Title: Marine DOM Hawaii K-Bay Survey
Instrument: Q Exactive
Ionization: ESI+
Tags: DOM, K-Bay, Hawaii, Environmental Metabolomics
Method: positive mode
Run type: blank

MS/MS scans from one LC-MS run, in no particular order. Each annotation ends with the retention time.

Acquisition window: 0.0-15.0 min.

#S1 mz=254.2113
- 254.2113 (100) "C15H28NO2+ precursor"
- 195.1379 (79) "C12H19O2+ loss of C3H9N"
- 237.1845 (74) "C15H25O2+ loss of NH3"
- 226.9699 (53)
- 208.2058 (50) "C14H26N+ loss of CH2O2"
- 95.0855 (49) "C7H11+"
- 109.1012 (47) "C8H13+"
- 121.1012 (42) "C9H13+"
- 135.1167 (38) "C10H15+"
- 81.0700 (36) "C6H9+"
- 176.0828 (33)
- 149.1323 (30) "C11H17+"
- 83.0856 (17) "C6H11+"
- 123.1167 (16) "C9H15+"
- 120.0569 (16) "C8H8O+•"
- 93.0696 (15) "C7H9+"
- 152.1434 (15) "C10H18N+"
- 137.0956 (14) "C9H13O+"
- 97.0649 (13) "C6H9O+"
- 213.9222 (11)
- 191.1793 (11) "C14H23+ loss of CH5NO2"
- 107.0858 (10) "C8H11+"
- 138.1277 (10) "C9H16N+"
- 100.0755 (10) "C5H10NO+"
- 91.0540 (10) "C7H7+"
- 124.1117 (10) "C8H14N+"
- 123.0548 (10)
- 201.1640 (9) "C15H21+ loss of 2 H2O + NH3"
- 90.9769 (9)
- 111.0808 (9) "C7H11O+"
- 226.2163 (9) "C14H28NO+ loss of CO"
- 82.9450 (8)
- 97.1014 (8) "C7H13+"
- 114.9212 (7)
ID: Composition C15H28NO2+; not identified further. Elutes at 530 s.

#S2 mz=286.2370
- 228.1959 (100) "C13H26NO2+ loss of C3H6O"
- 175.1482 (92) "C13H19+"
- 95.0856 (80) "C7H11+"
- 193.1589 (56) "C13H21O+ loss of C3H11NO2"
- 109.1012 (54) "C8H13+"
- 83.0857 (33) "C6H11+"
- 81.0701 (31) "C6H9+"
- 97.1014 (28) "C7H13+"
- 210.1850 (26) "C13H24NO+ loss of C3H8O2"
- 211.1700 (25) "C13H23O2+ loss of C3H9NO"
- 133.1012 (24) "C10H13+"
- 229.1993 (20)
- 119.0860 (16) "C9H11+"
- 176.1520 (13)
- 151.1483 (13) "C11H19+"
- 111.0803 (12) "C7H11O+"
- 147.1165 (12) "C11H15+"
- 93.0700 (12) "C7H9+"
- 194.1622 (10)
- 135.1169 (10) "C10H15+"
- 149.1326 (9) "C11H17+"
- 137.0962 (8) "C9H13O+"
- 123.1168 (8) "C9H15+"
- 97.0648 (8) "C6H9O+"
- 121.1012 (8) "C9H13+"
- 107.0857 (8) "C8H11+"
- 96.0889 (7)
- 129.0908 (7) "C7H13O2+"
- 110.1047 (7)
- 211.1890 (6)
- 85.0651 (6) "C5H9O+"
- 100.0758 (6) "C5H10NO+"
- 251.2005 (6) "C16H27O2+ loss of H2O + NH3"
- 229.1795 (6) "C13H25O3+ loss of C3H7N"
- 151.1118 (5) "C10H15O+"
- 268.2997 (5)
ID: Composition C16H32NO3+; not identified further. Elutes at 575 s.

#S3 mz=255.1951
- 237.1848 (100) "C15H25O2+ loss of H2O"
- 232.9279 (39)
- 238.1887 (21)
- 204.9335 (20)
- 195.1383 (18) "C12H19O2+ loss of C3H8O"
- 161.1328 (17) "C12H17+ loss of C3H10O3"
- 250.9384 (17)
- 81.0700 (15) "C6H9+"
- 176.9381 (14)
- 84.9598 (13)
- 95.0855 (12) "C7H11+"
- 158.9280 (12)
- 121.1011 (10) "C9H13+"
- 97.0649 (9) "C6H9O+"
- 109.1014 (9) "C8H13+"
- 119.0855 (8) "C9H11+"
- 107.0857 (4) "C8H11+"
- 137.0960 (4) "C9H13O+"
- 222.9437 (4)
- 214.9183 (4)
- 93.0700 (4) "C7H9+"
- 133.1010 (4)
- 105.0701 (4)
- 79.0544 (3)
- 162.1357 (3)
- 135.1166 (3)
ID: Composition C15H27O3+; not identified further. Elutes at 528 s.

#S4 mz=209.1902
- 209.1901 (100) "C14H25O+ precursor"
- 153.1275 (62) "C10H17O+ loss of C4H8"
- 150.0663 (39)
- 125.0962 (37) "C8H13O+ loss of C6H12"
- 95.0855 (36) "C7H11+"
- 135.1168 (34) "C10H15+ loss of C4H10O"
- 84.9598 (33)
- 168.0768 (23)
- 192.1013 (19)
- 83.0858 (18) "C6H11+"
- 107.0855 (17) "C8H11+"
- 109.1013 (16) "C8H13+"
- 85.1013 (14) "C6H13+"
- 154.1310 (12)
- 121.1012 (12) "C9H13+ loss of C5H12O"
- 167.1428 (10) "C11H19O+ loss of C3H6"
- 191.1797 (8) "C14H23+ loss of H2O"
- 111.0806 (8) "C7H11O+ loss of C7H14"
- 151.0390 (7)
- 143.9969 (7)
- 97.0647 (6) "C6H9O+"
- 102.9702 (6)
- 144.9999 (6)
- 85.9633 (6)
- 93.0698 (6) "C7H9+"
- 139.1117 (5) "C9H15O+ loss of C5H10"
- 81.0700 (5) "C6H9+"
- 126.0996 (5)
- 97.1011 (5) "C7H13+"
- 83.0492 (4) "C5H7O+"
- 167.1550 (4)
- 85.0649 (4) "C5H9O+"
- 86.9558 (4)
- 151.1487 (4) "C11H19+ loss of C3H6O"
- 120.9808 (3)
- 123.1166 (3) "C9H15+ loss of C5H10O"
ID: Composition C14H25O+; not identified further. Elutes at 564 s.
Ranked candidates for C14H26O2 [M+H-H2O]+: 0.24 2,4,7,9-Tetramethyl-5-decyne-4,7-diol, CC(C)CC(C)(O)C#CC(C)(O)CC(C)C; 0.76 other

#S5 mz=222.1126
- 149.0234 (100) "C8H5O3+ loss of C4H11N"
- 222.1127 (30) "C12H16NO3+ precursor"
- 177.0547 (21) "C10H9O3+ loss of C2H7N"
- 119.0490 (13) "C8H7O+"
- 178.1226 (12) "C11H16NO+ loss of CO2"
- 163.0393 (9) "C9H7O3+ loss of C3H9N"
- 95.0492 (5) "C6H7O+"
- 176.9807 (5)
- 91.0544 (5) "C7H7+"
- 163.0752 (4) "C10H11O2+ loss of C2H5NO"
- 165.1273 (4)
- 121.1010 (3)
ID: Composition C12H16NO3+; not identified further. Elutes at 563 s.

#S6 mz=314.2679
- 81.0701 (100) "C6H9+"
- 95.0859 (88) "C7H11+"
- 279.2294 (76)
- 135.1172 (69) "C10H15+"
- 121.1003 (58) "C9H13+"
- 273.1493 (55)
- 123.1176 (53) "C9H15+"
ID: Composition C18H36NO3+; not identified further. Elutes at 572 s.

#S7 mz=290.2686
- 290.2686 (100) "C16H36NO3+ precursor"
- 242.2478 (38) "C15H32NO+ loss of CH4O2"
- 122.0812 (8) "C4H12NO3+"
- 243.2511 (8)
- 88.0758 (7) "C4H10NO+"
- 118.0862 (4) "C5H12NO2+"
- 272.2581 (2) "C16H34NO2+ loss of H2O"
- 86.0602 (2) "C4H8NO+"
ID: Composition C16H36NO3+; not identified further. Class: Organonitrogen compounds. Elutes at 526 s.

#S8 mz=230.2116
- 213.1849 (100) "C13H25O2+ loss of NH3"
- 214.1885 (20)
- 95.0856 (19) "C7H11+"
- 81.0700 (12) "C6H9+"
- 121.1013 (8) "C9H13+"
- 177.1638 (8) "C13H21+ loss of 2 H2O + NH3"
- 135.1169 (7) "C10H15+ loss of C3H13NO2"
- 148.0869 (6)
- 109.1014 (6) "C8H13+"
- 107.0855 (5) "C8H11+"
- 83.0857 (4) "C6H11+"
- 93.0699 (4)
- 149.0712 (3)
- 189.1138 (3)
ID: Ion C13H28NO2+, likely [M+NH4]+ of C13H24O2; structure open. Class: Organooxygen compounds. Elutes at 570 s.
Ranked candidates for C13H24O2 [M+NH4]+: 0.08 11-methyldodecane-2,10-dione, CC(=O)CCCCCCCC(=O)C(C)C; 0.05 tridecane-2,12-dione, CC(=O)CCCCCCCCCC(C)=O; 0.87 other

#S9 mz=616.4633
- 117.0910 (100) "C6H13O2+"
- 175.1329 (40) "C9H19O3+"
- 233.1750 (14) "C12H25O4+"
- 115.0755 (14) "C6H11O2+"
- 447.3469 (7)
- 118.0943 (6)
- 291.2162 (5) "C15H31O5+"
- 99.0806 (5) "C6H11O+"
- 176.1361 (3)
- 101.0963 (3)
ID: PPG (10), CC(O)COC(C)COC(C)COC(C)COC(C)COC(C)COC(C)COC(C)COC(C)COC(C)CO or a close isomer (C30H62O11, [M+NH4]+). Class: Organooxygen compounds. Elutes at 539 s.
Ranked candidates for C30H62O11 [M+NH4]+: 0.48 PPG (10), CC(O)COC(C)COC(C)COC(C)COC(C)COC(C)COC(C)COC(C)COC(C)COC(C)CO; 0.10 CC(O)COC(C)COC(C)COC(C)COC(C)COCC(C)OCC(C)OCC(C)OCC(C)OCC(C)O; 0.42 other

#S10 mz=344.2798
- 230.2116 (100) "C13H28NO2+"
- 210.1852 (28) "C13H24NO+"
- 177.1638 (23) "C13H21+"
- 212.2010 (22) "C13H26NO+"
- 195.1741 (21) "C13H23O+"
- 231.2146 (18)
- 95.0855 (14) "C7H11+"
- 213.1851 (11) "C13H25O2+"
- 109.1013 (10) "C8H13+"
- 175.1485 (9) "C13H19+"
- 228.1960 (8) "C13H26NO2+"
- 85.0649 (8) "C5H9O+"
- 99.0806 (7) "C6H11O+"
- 81.0701 (7) "C6H9+"
- 193.1584 (6)
- 121.1014 (6) "C9H13+"
- 327.2527 (6) "C19H35O4+ loss of NH3"
- 83.0858 (6) "C6H11+"
- 211.1889 (6)
- 344.2813 (6) "C19H38NO4+ precursor"
- 97.1011 (6) "C7H13+"
- 97.0648 (5) "C6H9O+"
- 178.1676 (5)
- 213.2031 (3)
ID: Composition C19H38NO4+; not identified further. Elutes at 556 s.

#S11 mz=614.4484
- 115.0754 (100) "C6H11O2+"
- 117.0911 (20) "C6H13O2+"
- 97.0649 (18) "C6H9O+"
- 87.0442 (5) "C4H7O2+"
- 139.0877 (5)
- 210.8406 (5)
- 258.1793 (4)
- 357.7025 (4)
- 160.2107 (4)
- 88.8762 (3)
ID: Ion C30H64NO11+, likely [M+NH4]+ of C30H60O11; structure open. Class: Organooxygen compounds. Elutes at 562 s.
Ranked candidates for C30H60O11 [M+NH4]+: 0.14 CC(O)COC(C)COC(C)COC(C)COC(C)COC(C)COC(C)COC(C)COC(C)COCC1CO1 (in silico); 0.03 CC(CO)OCC(C)OCC(C)OCC(C)OCC(C)OCC(C)OCC(C)OCC(C)OCC(C)OCC1CO1 (in silico); 0.83 other

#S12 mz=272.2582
- 272.2582 (100) "C16H34NO2+ precursor"
- 100.0757 (79) "C5H10NO+"
- 254.2477 (10) "C16H32NO+ loss of H2O"
- 101.0791 (5)
- 104.0707 (3) "C4H10NO2+"
ID: Ion C16H34NO2+, likely [M+H]+ of C16H33NO2; structure open. Elutes at 552 s.
Ranked candidates for C16H33NO2 [M+H]+: 0.23 4-dodecyl-4-oxidomorpholin-4-ium, CCCCCCCCCCCC[N+]1([O-])CCOCC1; 0.77 other

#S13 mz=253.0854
- 105.0336 (100) "C7H5O+"
- 235.0755 (72) "C16H11O2+ loss of H2O"
- 236.0788 (17)
- 106.0368 (8)
ID: Ion C16H13O3+, likely [M+H]+ of C16H12O3; structure open. Elutes at 546 s.

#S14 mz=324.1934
- 87.0439 (100) "C4H7O2+"
- 105.0341 (27) "C7H5O+"
- 261.9117 (23)
- 249.7305 (21)
ID: Composition C16H31KNO3+; not identified further. This ion alone may not settle the call. Elutes at 555 s.
